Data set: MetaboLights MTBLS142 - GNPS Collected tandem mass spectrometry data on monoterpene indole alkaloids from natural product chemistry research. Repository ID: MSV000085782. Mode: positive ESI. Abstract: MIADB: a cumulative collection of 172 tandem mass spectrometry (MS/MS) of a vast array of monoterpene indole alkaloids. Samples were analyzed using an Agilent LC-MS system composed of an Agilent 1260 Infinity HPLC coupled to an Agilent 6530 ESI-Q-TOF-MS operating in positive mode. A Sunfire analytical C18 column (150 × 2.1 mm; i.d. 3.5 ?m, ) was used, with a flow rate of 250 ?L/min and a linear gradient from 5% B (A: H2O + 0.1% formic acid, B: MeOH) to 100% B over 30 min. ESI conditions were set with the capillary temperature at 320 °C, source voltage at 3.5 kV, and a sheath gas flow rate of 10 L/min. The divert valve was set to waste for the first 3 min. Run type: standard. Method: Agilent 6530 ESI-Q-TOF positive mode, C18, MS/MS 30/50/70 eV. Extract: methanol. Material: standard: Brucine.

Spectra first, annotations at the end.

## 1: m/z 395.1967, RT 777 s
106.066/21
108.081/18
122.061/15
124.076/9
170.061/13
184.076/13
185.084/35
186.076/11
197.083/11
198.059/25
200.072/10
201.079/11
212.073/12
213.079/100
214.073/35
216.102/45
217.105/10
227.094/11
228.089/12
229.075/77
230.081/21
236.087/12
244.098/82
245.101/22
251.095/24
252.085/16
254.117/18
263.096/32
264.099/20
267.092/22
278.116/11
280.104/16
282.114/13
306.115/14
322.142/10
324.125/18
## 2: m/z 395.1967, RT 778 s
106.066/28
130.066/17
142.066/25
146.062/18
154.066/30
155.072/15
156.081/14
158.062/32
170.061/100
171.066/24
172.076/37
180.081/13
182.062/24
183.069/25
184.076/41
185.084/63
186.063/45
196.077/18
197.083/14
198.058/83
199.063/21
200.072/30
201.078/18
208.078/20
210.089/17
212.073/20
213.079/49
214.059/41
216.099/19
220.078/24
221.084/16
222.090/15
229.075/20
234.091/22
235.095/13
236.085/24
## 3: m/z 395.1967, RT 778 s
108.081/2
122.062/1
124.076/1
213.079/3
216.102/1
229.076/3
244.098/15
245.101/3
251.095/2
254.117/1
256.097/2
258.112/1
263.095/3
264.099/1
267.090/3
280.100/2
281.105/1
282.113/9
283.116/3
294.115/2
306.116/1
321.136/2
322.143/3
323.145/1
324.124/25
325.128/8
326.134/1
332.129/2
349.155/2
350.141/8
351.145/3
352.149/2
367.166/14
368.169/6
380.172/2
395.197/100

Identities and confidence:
1 (395.1967): Brucine, C23H26N2O4, [M+H]+, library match (level 2). SMILES COc1cc2c(cc1OC)C13CCN4CC5=CCOC6CC(=O)N2C1C6C5CC43. Class: Alkaloids and derivatives / Strychnos alkaloids.
Annotated peaks: 106.066 C7H8N+ | 108.081 C7H10N+ | 122.061 C7H8NO+ | 124.076 C7H10NO+ | 170.061 C11H8NO+ | 184.076 C12H10NO+ | 186.076 C8H12NO4+ | 200.072 C12H10NO2+ (C11H17NO2 lost) | 212.073 C13H10NO2+ (C10H17NO2 lost) | 216.102 C13H14NO2+ (C10H13NO2 lost) | 244.098 C14H14NO3+ (C9H13NO lost) | 254.117 C16H16NO2+ (C7H11NO2 lost) | 264.099 C17H14NO2+ (C6H13NO2 lost) | 278.116 C18H16NO2+ (C5H11NO2 lost) | 322.142 C20H20NO3+ (C3H7NO lost)
2 (395.1967): Brucine, C23H26N2O4, [M+H]+, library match (level 2). SMILES COc1cc2c(cc1OC)C13CCN4CC5=CCOC6CC(=O)N2C1C6C5CC43. Belongs to Alkaloids and derivatives / Strychnos alkaloids.
Annotated peaks: 106.066 C7H8N+ | 130.066 C9H8N+ | 142.066 C10H8N+ | 154.066 C11H8N+ | 156.081 C11H10N+ | 170.061 C11H8NO+ | 172.076 C11H10NO+ | 180.081 C13H10N+ | 184.076 C12H10NO+ | 196.077 C13H10NO+ (C10H17NO3 lost) | 200.072 C12H10NO2+ (C11H17NO2 lost) | 212.073 C13H10NO2+ (C10H17NO2 lost) | 216.099 C13H14NO2+ (C10H13NO2 lost) | 222.090 C15H12NO+ (C8H15NO3 lost) | 234.091 C16H12NO+ (C7H15NO3 lost) | 235.095 C13H15O4+ (C10H12N2 lost)
3 (395.1967): Brucine, C23H26N2O4, [M+H]+, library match (level 2). SMILES COc1cc2c(cc1OC)C13CCN4CC5=CCOC6CC(=O)N2C1C6C5CC43. (Alkaloids and derivatives > Strychnos alkaloids).
Annotated peaks: 108.081 C7H10N+ | 124.076 C7H10NO+ | 216.102 C13H14NO2+ (C10H13NO2 lost) | 244.098 C14H14NO3+ (C9H13NO lost) | 254.117 C16H16NO2+ (C7H11NO2 lost) | 256.097 C15H14NO3+ (C8H13NO lost) | 258.112 C15H16NO3+ (C8H11NO lost) | 282.113 C17H16NO3+ (C6H11NO lost) | 322.143 C20H20NO3+ (C3H7NO lost) | 324.124 C19H18NO4+ (C4H9N lost) | 332.129 C21H18NO3+ (C2H9NO lost) | 349.155 C21H21N2O3+ (C2H6O lost) | 350.141 C21H20NO4+ (C2H7N lost) | 367.166 C21H23N2O4+ (C2H4 lost) | 395.197 precursor
